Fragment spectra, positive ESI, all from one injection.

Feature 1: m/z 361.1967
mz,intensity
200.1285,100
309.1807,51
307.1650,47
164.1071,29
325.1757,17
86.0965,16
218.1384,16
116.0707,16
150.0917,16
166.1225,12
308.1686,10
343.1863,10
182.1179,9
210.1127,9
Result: Ion C16H29N2O7+, likely [M+H]+ of C16H28N2O7; structure open. Estimated probability 0.81. Eluted at 1.2 min.
Annotated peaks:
  343.1863 C16H27N2O6+ loss of H2O
  325.1757 C16H25N2O5+ loss of 2 H2O
  307.1650 C16H23N2O4+ loss of 3 H2O
  218.1384 C10H20NO4+
  210.1127 C11H16NO3+
  200.1285 C10H18NO3+
  182.1179 C10H16NO2+
  166.1225 C10H16NO+
  164.1071 C10H14NO+
  150.0917 C9H12NO+
  116.0707 C5H10NO2+
  86.0965 C5H12N+

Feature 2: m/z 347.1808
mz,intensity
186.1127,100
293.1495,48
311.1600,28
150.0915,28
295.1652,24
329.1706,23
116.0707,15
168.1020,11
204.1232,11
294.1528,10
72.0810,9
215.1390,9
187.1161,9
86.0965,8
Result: Ion C15H27N2O7+, likely [M+H]+ of C15H26N2O7; structure open. Likely class: Carboxylic acids and derivatives. Estimated probability 0.74. Eluted at 0.6 min.
Annotated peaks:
  329.1706 C15H25N2O6+ loss of H2O
  311.1600 C15H23N2O5+ loss of 2 H2O
  293.1495 C15H21N2O4+ loss of 3 H2O
  215.1390 C10H19N2O3+
  204.1232 C9H18NO4+
  186.1127 C9H16NO3+
  168.1020 C9H14NO2+
  150.0915 C9H12NO+
  116.0707 C5H10NO2+
  86.0965 C5H12N+
  72.0810 C4H10N+

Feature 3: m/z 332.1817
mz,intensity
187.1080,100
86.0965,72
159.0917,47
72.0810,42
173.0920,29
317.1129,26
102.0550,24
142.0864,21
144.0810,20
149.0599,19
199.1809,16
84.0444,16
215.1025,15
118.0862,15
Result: Ion C14H26N3O6+, likely [M+H]+ of C14H25N3O6; structure open. Estimated probability 0.97. Eluted at 1.0 min.
Annotated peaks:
  215.1025 C9H15N2O4+
  199.1809 C11H23N2O+
  187.1080 C8H15N2O3+
  173.0920 C7H13N2O3+
  159.0917 C10H11N2+
  149.0599 C9H9O2+
  144.0810 C10H10N+
  142.0864 C7H12NO2+
  118.0862 C5H12NO2+
  102.0550 C4H8NO2+
  86.0965 C5H12N+
  84.0444 C4H6NO+
  72.0810 C4H10N+

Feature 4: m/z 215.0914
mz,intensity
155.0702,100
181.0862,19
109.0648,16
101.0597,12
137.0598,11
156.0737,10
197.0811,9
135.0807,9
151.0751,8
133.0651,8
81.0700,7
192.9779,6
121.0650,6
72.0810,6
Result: Ion C10H15O5+, likely [M+H]+ of C10H14O5; structure open. Estimated probability 0.92. Eluted at 1.4 min.
Annotated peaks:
  197.0811 C10H13O4+ loss of H2O
  155.0702 C8H11O3+ loss of C2H4O2
  151.0751 C9H11O2+ loss of CH2O2 + H2O
  137.0598 C8H9O2+ loss of C2H6O3
  135.0807 C9H11O+ loss of CH4O4
  133.0651 C9H9O+ loss of CH6O4
  121.0650 C8H9O+ loss of C2H6O4
  109.0648 C7H9O+
  101.0597 C5H9O2+
  81.0700 C6H9+

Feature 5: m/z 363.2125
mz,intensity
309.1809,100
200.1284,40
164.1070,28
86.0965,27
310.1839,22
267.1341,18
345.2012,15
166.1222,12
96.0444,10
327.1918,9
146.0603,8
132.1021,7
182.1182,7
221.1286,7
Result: Ion C16H31N2O7+, likely [M+H]+ of C16H30N2O7; structure open. Estimated probability 0.95. Eluted at 0.9 min.
Annotated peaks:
  345.2012 C16H29N2O6+ loss of H2O
  327.1918 C16H27N2O5+ loss of 2 H2O
  309.1809 C16H25N2O4+ loss of 3 H2O
  267.1341 C13H19N2O4+ loss of C3H12O3
  200.1284 C10H18NO3+
  182.1182 C10H16NO2+
  166.1222 C10H16NO+
  164.1070 C10H14NO+
  146.0603 C9H8NO+
  132.1021 C6H14NO2+
  96.0444 C5H6NO+
  86.0965 C5H12N+

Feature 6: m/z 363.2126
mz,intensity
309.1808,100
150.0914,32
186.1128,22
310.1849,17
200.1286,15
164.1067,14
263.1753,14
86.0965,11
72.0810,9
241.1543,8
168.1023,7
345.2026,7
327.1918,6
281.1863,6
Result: Ion C16H31N2O7+, likely [M+H]+ of C16H30N2O7; structure open. Estimated probability 0.74. Eluted at 1.2 min.
Annotated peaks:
  345.2026 C16H29N2O6+ loss of H2O
  327.1918 C16H27N2O5+ loss of 2 H2O
  309.1808 C16H25N2O4+ loss of 3 H2O
  281.1863 C15H25N2O3+ loss of CH6O4
  263.1753 C15H23N2O2+
  241.1543 C12H21N2O3+
  200.1286 C10H18NO3+
  186.1128 C9H16NO3+
  168.1023 C9H14NO2+
  164.1067 C10H14NO+
  150.0914 C9H12NO+
  86.0965 C5H12N+
  72.0810 C4H10N+

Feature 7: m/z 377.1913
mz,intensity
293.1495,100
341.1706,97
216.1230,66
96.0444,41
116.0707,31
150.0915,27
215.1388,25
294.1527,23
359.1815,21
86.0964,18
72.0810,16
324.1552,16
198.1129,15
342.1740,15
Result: Ion C16H29N2O8+, likely [M+H]+ of C16H28N2O8; structure open. Estimated probability 0.87. Eluted at 0.6 min.
Annotated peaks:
  359.1815 C16H27N2O7+ loss of H2O
  341.1706 C16H25N2O6+ loss of 2 H2O
  293.1495 C15H21N2O4+ loss of CH8O4
  216.1230 C10H18NO4+
  215.1388 C10H19N2O3+
  198.1129 C10H16NO3+
  150.0915 C9H12NO+
  116.0707 C5H10NO2+
  96.0444 C5H6NO+
  86.0964 C5H12N+
  72.0810 C4H10N+
Structure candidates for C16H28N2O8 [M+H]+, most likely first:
  CC(C)C(NCC(=O)C(O)C(O)C(O)CO)C(=O)N1CCCC1C(=O)O (in silico) (0.09)
  CC(C)C(NCC1(O)OC(CO)C(O)C1O)C(=O)N1CCCC1C(=O)O (in silico) (0.05)
  something else (0.86)

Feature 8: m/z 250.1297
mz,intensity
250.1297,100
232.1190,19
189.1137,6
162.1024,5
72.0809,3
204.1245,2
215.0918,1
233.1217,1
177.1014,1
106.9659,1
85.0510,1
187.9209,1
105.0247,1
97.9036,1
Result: Ion C11H16N5O2+, likely [M+H]+ of C11H15N5O2; structure open. Estimated probability 0.71. Eluted at 1.8 min.
Annotated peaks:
  250.1297 C11H16N5O2+ (precursor)
  232.1190 C11H14N5O+ loss of H2O
  204.1245 C10H14N5+ loss of CH2O2
  189.1137 C10H13N4+ loss of CH3NO2
  162.1024 C9H12N3+ loss of C2H4N2O2
  72.0809 C4H10N+

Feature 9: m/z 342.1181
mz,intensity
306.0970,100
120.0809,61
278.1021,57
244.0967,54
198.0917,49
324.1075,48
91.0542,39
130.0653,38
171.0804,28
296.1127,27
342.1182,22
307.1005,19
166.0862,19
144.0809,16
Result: Ion C15H20NO8+, likely [M+H]+ of C15H19NO8; structure open. Likely class: Carboxylic acids and derivatives. Estimated probability 0.99. Eluted at 0.5 min.
Annotated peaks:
  342.1182 C15H20NO8+ (precursor)
  324.1075 C15H18NO7+ loss of H2O
  306.0970 C15H16NO6+ loss of 2 H2O
  296.1127 C14H18NO6+ loss of CH2O2
  278.1021 C14H16NO5+ loss of CH2O2 + H2O
  244.0967 C14H14NO3+ loss of CH6O5
  198.0917 C13H12NO+
  171.0804 C12H11O+
  166.0862 C9H12NO2+
  144.0809 C10H10N+
  130.0653 C9H8N+
  120.0809 C8H10N+
  91.0542 C7H7+
Structure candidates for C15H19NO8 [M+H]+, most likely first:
  O=C(O)C(Cc1ccccc1)NCC(=O)C(O)C(O)C(O)C(=O)O (0.13)
  O=C(O)C(Cc1ccccc1)NC(=O)C1OC(O)C(O)C(O)C1O (in silico) (0.11)
  something else (0.76)

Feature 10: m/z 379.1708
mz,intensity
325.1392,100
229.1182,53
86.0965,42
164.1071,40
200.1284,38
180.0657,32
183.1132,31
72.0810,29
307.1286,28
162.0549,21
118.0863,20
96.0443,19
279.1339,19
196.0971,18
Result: Ion C15H27N2O9+, likely [M+H]+ of C15H26N2O9; structure open. Estimated probability 0.92. Eluted at 0.4 min.
Annotated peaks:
  325.1392 C15H21N2O6+ loss of 3 H2O
  307.1286 C15H19N2O5+ loss of H8O4
  279.1339 C14H19N2O4+
  229.1182 C10H17N2O4+
  200.1284 C10H18NO3+
  196.0971 C10H14NO3+
  183.1132 C9H15N2O2+
  180.0657 C9H10NO3+
  164.1071 C10H14NO+
  162.0549 C9H8NO2+
  118.0863 C5H12NO2+
  96.0443 C5H6NO+
  86.0965 C5H12N+
  72.0810 C4H10N+

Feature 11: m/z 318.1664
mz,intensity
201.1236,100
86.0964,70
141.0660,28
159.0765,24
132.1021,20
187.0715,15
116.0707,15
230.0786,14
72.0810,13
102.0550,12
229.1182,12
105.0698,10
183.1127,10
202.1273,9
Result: Ion C13H24N3O6+, likely [M+H]+ of C13H23N3O6; structure open. Estimated probability 0.96. Eluted at 0.7 min.
Annotated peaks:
  230.0786 C10H14O6+•
  229.1182 C10H17N2O4+ loss of C3H7NO2
  201.1236 C9H17N2O3+
  187.0715 C7H11N2O4+
  183.1127 C9H15N2O2+
  159.0765 C6H11N2O3+
  141.0660 C6H9N2O2+
  132.1021 C6H14NO2+
  116.0707 C5H10NO2+
  105.0698 C8H9+
  102.0550 C4H8NO2+
  86.0964 C5H12N+
  72.0810 C4H10N+

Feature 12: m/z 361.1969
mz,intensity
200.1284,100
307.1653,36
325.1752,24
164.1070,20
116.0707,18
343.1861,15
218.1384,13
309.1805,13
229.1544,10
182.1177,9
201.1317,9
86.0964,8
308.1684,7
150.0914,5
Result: Ion C16H29N2O7+, likely [M+H]+ of C16H28N2O7; structure open. Estimated probability 0.77. Eluted at 1.6 min.
Annotated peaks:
  343.1861 C16H27N2O6+ loss of H2O
  325.1752 C16H25N2O5+ loss of 2 H2O
  307.1653 C16H23N2O4+ loss of 3 H2O
  229.1544 C11H21N2O3+
  218.1384 C10H20NO4+
  200.1284 C10H18NO3+
  182.1177 C10H16NO2+
  164.1070 C10H14NO+
  150.0914 C9H12NO+
  116.0707 C5H10NO2+
  86.0964 C5H12N+

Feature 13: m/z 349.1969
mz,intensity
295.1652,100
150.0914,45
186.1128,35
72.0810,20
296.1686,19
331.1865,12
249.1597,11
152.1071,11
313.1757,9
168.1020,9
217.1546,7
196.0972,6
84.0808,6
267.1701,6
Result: Ion C15H29N2O7+, likely [M+H]+ of C15H28N2O7; structure open. Estimated probability 0.93. Eluted at 0.5 min.
Annotated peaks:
  331.1865 C15H27N2O6+ loss of H2O
  313.1757 C15H25N2O5+ loss of 2 H2O
  295.1652 C15H23N2O4+ loss of 3 H2O
  267.1701 C14H23N2O3+ loss of CH6O4
  249.1597 C14H21N2O2+
  217.1546 C10H21N2O3+
  186.1128 C9H16NO3+
  168.1020 C9H14NO2+
  152.1071 C9H14NO+
  150.0914 C9H12NO+
  84.0808 C5H10N+
  72.0810 C4H10N+

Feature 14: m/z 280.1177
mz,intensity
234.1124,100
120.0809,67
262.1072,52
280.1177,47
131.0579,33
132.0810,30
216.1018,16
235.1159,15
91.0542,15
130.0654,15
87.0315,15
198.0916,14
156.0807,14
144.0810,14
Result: Ion formula C14H18NO5+; adduct and structure open. Estimated probability 0.99. Eluted at 0.6 min.
Annotated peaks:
  280.1177 C14H18NO5+ (precursor)
  262.1072 C14H16NO4+ loss of H2O
  234.1124 C13H16NO3+ loss of CH2O2
  216.1018 C13H14NO2+ loss of CH2O2 + H2O
  198.0916 C13H12NO+ loss of CH6O4
  156.0807 C11H10N+
  144.0810 C10H10N+
  132.0810 C9H10N+
  130.0654 C9H8N+
  120.0809 C8H10N+
  91.0542 C7H7+

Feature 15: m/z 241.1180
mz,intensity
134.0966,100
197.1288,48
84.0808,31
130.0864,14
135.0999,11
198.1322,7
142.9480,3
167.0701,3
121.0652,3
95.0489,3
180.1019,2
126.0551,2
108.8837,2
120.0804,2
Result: Ion C11H17N2O4+, likely [M+H]+ of C11H16N2O4; structure open. Estimated probability 0.90. Eluted at 1.8 min.
Annotated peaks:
  197.1288 C10H17N2O2+ loss of CO2
  134.0966 C9H12N+
  130.0864 C6H12NO2+
  84.0808 C5H10N+
Structure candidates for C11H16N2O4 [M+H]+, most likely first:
  NC(CCCCn1cccc1C(=O)O)C(=O)O (in silico) (0.12)
  something else (0.88)

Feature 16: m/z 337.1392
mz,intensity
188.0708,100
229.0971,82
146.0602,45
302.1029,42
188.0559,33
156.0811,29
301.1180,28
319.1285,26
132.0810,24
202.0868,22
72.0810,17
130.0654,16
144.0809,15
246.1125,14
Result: Ion C16H21N2O6+, likely [M+H]+ of C16H20N2O6; structure open. Estimated probability 0.91. Eluted at 1.2 min.
Annotated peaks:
  319.1285 C16H19N2O5+ loss of H2O
  302.1029 C16H16NO5+ loss of H2O + NH3
  301.1180 C16H17N2O4+ loss of 2 H2O
  246.1125 C14H16NO3+ loss of C2H5NO3
  229.0971 C13H13N2O2+
  202.0868 C12H12NO2+
  188.0708 C11H10NO2+
  188.0559 C7H10NO5+
  156.0811 C11H10N+
  146.0602 C9H8NO+
  144.0809 C10H10N+
  132.0810 C9H10N+
  130.0654 C9H8N+
  72.0810 C4H10N+

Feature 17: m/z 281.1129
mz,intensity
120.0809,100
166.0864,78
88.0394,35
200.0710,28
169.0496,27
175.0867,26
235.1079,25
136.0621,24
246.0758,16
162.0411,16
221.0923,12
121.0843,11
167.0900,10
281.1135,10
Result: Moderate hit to Asp-Phe, NC(CC(=O)O)C(O)=NC(Cc1ccccc1)C(=O)O; C13H16N2O5 as [M+H]+. The formula is firmer than the structure. Eluted at 1.1 min.
Annotated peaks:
  281.1135 C13H17N2O5+ (precursor)
  246.0758 C13H12NO4+ loss of H2O + NH3
  235.1079 C12H15N2O3+ loss of CH2O2
  221.0923 C11H13N2O3+ loss of C2H4O2
  200.0710 C12H10NO2+ loss of CH7NO3
  175.0867 C10H11N2O+
  166.0864 C9H12NO2+
  120.0809 C8H10N+
  88.0394 C3H6NO2+

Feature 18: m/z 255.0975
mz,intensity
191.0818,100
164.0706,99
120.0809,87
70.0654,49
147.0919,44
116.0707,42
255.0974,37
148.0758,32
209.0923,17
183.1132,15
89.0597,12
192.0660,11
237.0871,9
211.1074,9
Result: Ion formula C11H15N2O5+; adduct and structure open. Estimated probability 0.99. Eluted at 1.2 min.
Annotated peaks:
  255.0974 C11H15N2O5+ (precursor)
  237.0871 C11H13N2O4+ loss of H2O
  211.1074 C10H15N2O3+ loss of CO2
  209.0923 C10H13N2O3+ loss of CH2O2
  192.0660 C10H10NO3+ loss of CH5NO2
  191.0818 C10H11N2O2+ loss of CH2O2 + H2O
  183.1132 C9H15N2O2+ loss of C2O3
  164.0706 C9H10NO2+ loss of C2H5NO3
  148.0758 C9H10NO+
  147.0919 C9H11N2+
  120.0809 C8H10N+
  116.0707 C5H10NO2+
  89.0597 C4H9O2+
  70.0654 C4H8N+

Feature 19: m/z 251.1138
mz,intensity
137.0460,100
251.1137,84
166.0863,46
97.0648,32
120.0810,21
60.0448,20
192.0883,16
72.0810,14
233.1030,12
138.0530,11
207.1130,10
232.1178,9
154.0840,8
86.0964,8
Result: Ion formula C11H15N4O3+; adduct and structure open. Estimated probability 0.93. Eluted at 0.9 min.
Annotated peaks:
  251.1137 C11H15N4O3+ (precursor)
  233.1030 C11H13N4O2+ loss of H2O
  166.0863 C9H12NO2+ loss of C2H3N3O
  138.0530 C5H6N4O+•
  137.0460 C5H5N4O+
  120.0810 C8H10N+
  97.0648 C6H9O+
  86.0964 C5H12N+
  72.0810 C4H10N+
  60.0448 C2H6NO+

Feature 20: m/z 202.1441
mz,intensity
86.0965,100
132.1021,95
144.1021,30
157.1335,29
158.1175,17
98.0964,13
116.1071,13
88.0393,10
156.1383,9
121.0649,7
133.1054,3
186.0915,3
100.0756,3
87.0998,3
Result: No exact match. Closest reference: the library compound, CCC(=O)NC(CC(C)C)C(=O)O ([M+H]+ 188.1281), shifted by +14.0157 (+CH2). (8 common, 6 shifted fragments) That gives C10H19NO3 ([M+H]+). The link is tentative. Eluted at 0.5 min.
Annotated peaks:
  158.1175 C8H16NO2+ loss of C2H4O
  156.1383 C9H18NO+ loss of CH2O2
  144.1021 C7H14NO2+ loss of C3H6O
  132.1021 C6H14NO2+ loss of C4H6O
  116.1071 C6H14NO+ loss of C4H6O2
  100.0756 C5H10NO+
  98.0964 C6H12N+
  88.0393 C3H6NO2+
  86.0965 C5H12N+

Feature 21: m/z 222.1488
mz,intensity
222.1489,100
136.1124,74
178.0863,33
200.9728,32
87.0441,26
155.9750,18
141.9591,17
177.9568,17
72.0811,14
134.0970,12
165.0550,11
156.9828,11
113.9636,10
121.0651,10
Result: Ion formula C13H20NO2+; adduct and structure open. Estimated probability 0.95. Eluted at 2.1 min.
Annotated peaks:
  222.1489 C13H20NO2+ (precursor)
  178.0863 C10H12NO2+ loss of C3H8
  136.1124 C9H14N+ loss of C4H6O2
  134.0970 C9H12N+ loss of C4H8O2
  121.0651 C8H9O+
  87.0441 C4H7O2+
  72.0811 C4H10N+

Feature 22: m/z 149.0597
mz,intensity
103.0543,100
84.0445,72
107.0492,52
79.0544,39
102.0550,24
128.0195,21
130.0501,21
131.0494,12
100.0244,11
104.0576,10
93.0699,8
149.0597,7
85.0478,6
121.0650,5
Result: Ion C9H9O2+, likely [M+H]+ of C9H8O2; structure open. Estimated probability 0.98. Eluted at 0.5 min.
Annotated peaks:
  149.0597 C9H9O2+ (precursor)
  131.0494 C9H7O+ loss of H2O
  121.0650 C8H9O+ loss of CO
  107.0492 C7H7O+ loss of C2H2O
  103.0543 C8H7+ loss of CH2O2
  93.0699 C7H9+ loss of C2O2
  79.0544 C6H7+ loss of C3H2O2

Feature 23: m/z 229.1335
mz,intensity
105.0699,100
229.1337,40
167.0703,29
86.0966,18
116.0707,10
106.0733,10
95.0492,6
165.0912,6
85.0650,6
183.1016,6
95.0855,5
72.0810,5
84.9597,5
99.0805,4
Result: Ion formula C14H17N2O+; adduct and structure open. Estimated probability 0.99. Eluted at 1.8 min.
Annotated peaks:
  229.1337 C14H17N2O+ (precursor)
  105.0699 C8H9+
  99.0805 C6H11O+
  95.0855 C7H11+
  95.0492 C6H7O+
  86.0966 C5H12N+
  85.0650 C5H9O+
  72.0810 C4H10N+

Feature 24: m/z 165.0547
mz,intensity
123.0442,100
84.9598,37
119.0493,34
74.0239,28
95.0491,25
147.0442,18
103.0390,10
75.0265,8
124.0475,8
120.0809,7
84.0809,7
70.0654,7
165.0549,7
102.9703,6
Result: Ion formula C9H9O3+; adduct and structure open. Possibly formed in the source. Estimated probability 1.00. Eluted at 0.4 min.
Annotated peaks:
  165.0549 C9H9O3+ (precursor)
  147.0442 C9H7O2+ loss of H2O
  123.0442 C7H7O2+ loss of C2H2O
  119.0493 C8H7O+ loss of CH2O2
  95.0491 C6H7O+ loss of C3H2O2

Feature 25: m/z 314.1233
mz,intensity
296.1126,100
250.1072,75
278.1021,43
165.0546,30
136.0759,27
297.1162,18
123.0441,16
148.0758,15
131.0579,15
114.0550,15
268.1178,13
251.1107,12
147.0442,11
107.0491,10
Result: Ion C14H20NO7+, likely [M+H]+ of C14H19NO7; structure open. Estimated probability 1.00. Eluted at 0.4 min.
Annotated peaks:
  296.1126 C14H18NO6+ loss of H2O
  278.1021 C14H16NO5+ loss of 2 H2O
  268.1178 C13H18NO5+ loss of CH2O2
  250.1072 C13H16NO4+ loss of CH2O2 + H2O
  165.0546 C9H9O3+
  148.0758 C9H10NO+
  147.0442 C9H7O2+
  136.0759 C8H10NO+
  123.0441 C7H7O2+
  114.0550 C5H8NO2+
  107.0491 C7H7O+
Structure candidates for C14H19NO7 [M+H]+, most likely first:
  O=C(O)C(Cc1ccc(O)cc1)NCC1(O)OCC(O)C1O (in silico) (0.13)
  O=C(O)C(Cc1ccc(O)cc1)NCC(=O)C(O)C(O)CO (in silico) (0.06)
  something else (0.81)

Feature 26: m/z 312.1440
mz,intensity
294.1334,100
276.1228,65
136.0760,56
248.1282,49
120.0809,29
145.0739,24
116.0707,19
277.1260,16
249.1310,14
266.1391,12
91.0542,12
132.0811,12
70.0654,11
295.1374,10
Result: Ion C15H22NO6+, likely [M+H]+ of C15H21NO6; structure open. Estimated probability 0.92. Eluted at 0.9 min.
Annotated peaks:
  294.1334 C15H20NO5+ loss of H2O
  276.1228 C15H18NO4+ loss of 2 H2O
  266.1391 C14H20NO4+ loss of CH2O2
  248.1282 C14H18NO3+ loss of CH2O2 + H2O
  136.0760 C8H10NO+
  132.0811 C9H10N+
  120.0809 C8H10N+
  116.0707 C5H10NO2+
  91.0542 C7H7+
  70.0654 C4H8N+

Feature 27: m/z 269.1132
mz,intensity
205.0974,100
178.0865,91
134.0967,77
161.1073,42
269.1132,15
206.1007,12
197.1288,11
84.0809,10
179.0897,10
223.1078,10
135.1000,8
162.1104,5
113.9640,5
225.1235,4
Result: Ion C12H17N2O5+, likely [M+H]+ of C12H16N2O5; structure open. Estimated probability 0.99. Eluted at 2.0 min.
Annotated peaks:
  269.1132 C12H17N2O5+ (precursor)
  225.1235 C11H17N2O3+ loss of CO2
  223.1078 C11H15N2O3+ loss of CH2O2
  205.0974 C11H13N2O2+ loss of CH2O2 + H2O
  197.1288 C10H17N2O2+ loss of C2O3
  178.0865 C10H12NO2+ loss of C2H5NO3
  161.1073 C10H13N2+
  134.0967 C9H12N+
  84.0809 C5H10N+
Structure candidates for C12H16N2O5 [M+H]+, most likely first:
  NC(CCCCn1c(C=O)ccc1C(=O)O)C(=O)O (in silico) (0.18)
  something else (0.82)

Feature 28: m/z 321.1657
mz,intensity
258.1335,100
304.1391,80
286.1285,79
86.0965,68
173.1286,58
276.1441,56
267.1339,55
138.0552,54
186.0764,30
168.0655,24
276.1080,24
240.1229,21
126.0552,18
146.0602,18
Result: Ion C13H25N2O7+, likely [M+H]+ of C13H24N2O7; structure open. Estimated probability 0.82. Eluted at 0.6 min.
Annotated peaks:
  304.1391 C13H22NO7+ loss of NH3
  286.1285 C13H20NO6+ loss of H2O + NH3
  276.1441 C12H22NO6+ loss of CH3NO
  276.1080 C11H18NO7+ loss of C2H7N
  267.1339 C13H19N2O4+ loss of 3 H2O
  258.1335 C12H20NO5+ loss of CH5NO2
  240.1229 C12H18NO4+ loss of CH7NO3
  186.0764 C8H12NO4+
  173.1286 C8H17N2O2+
  168.0655 C8H10NO3+
  146.0602 C9H8NO+
  138.0552 C7H8NO2+
  126.0552 C6H8NO2+
  86.0965 C5H12N+

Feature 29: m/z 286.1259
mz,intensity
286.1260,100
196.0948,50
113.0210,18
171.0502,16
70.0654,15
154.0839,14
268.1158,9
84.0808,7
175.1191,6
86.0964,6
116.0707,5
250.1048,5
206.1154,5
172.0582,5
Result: Ion formula C11H21NNaO6+; adduct and structure open. Estimated probability 0.94. Eluted at 0.4 min.
Annotated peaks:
  286.1260 C11H21NNaO6+ (precursor)
  268.1158 C11H19NNaO5+ loss of H2O
  206.1154 C10H17NNaO2+ loss of CH4O4
  196.0948 C8H15NNaO3+ loss of C3H6O3
  172.0582 C5H11NNaO4+
  154.0839 C6H13NNaO2+
  116.0707 C5H10NO2+
  113.0210 C3H6NaO3+
  86.0964 C5H12N+
  84.0808 C5H10N+
  70.0654 C4H8N+

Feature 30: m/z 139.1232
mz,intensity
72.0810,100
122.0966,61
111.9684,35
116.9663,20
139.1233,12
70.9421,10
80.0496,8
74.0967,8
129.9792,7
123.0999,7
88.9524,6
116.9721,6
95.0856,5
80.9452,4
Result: Ion C8H15N2+, likely [M+H]+ of C8H14N2; structure open. Estimated probability 0.91. Eluted at 1.1 min.
Annotated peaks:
  139.1233 C8H15N2+ (precursor)
  122.0966 C8H12N+ loss of NH3
  95.0856 C7H11+ loss of CH4N2
  80.0496 C5H6N+ loss of C3H9N
  74.0967 C4H12N+ loss of C4H3N
  72.0810 C4H10N+ loss of C4H5N
Structure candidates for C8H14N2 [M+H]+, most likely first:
  4-pyrrol-1-ylbutan-1-amine, NCCCCn1cccc1 (0.41)
  something else (0.59)

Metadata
Organism or sample type: Homo sapiens
Acquired on: Q Exactive
Preparation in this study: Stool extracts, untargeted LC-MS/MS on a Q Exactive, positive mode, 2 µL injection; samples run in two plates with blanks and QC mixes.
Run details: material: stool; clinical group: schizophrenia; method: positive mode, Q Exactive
Title: Schizophrenia and aging study
Keywords: Metabolomics, Stool, LC/MS
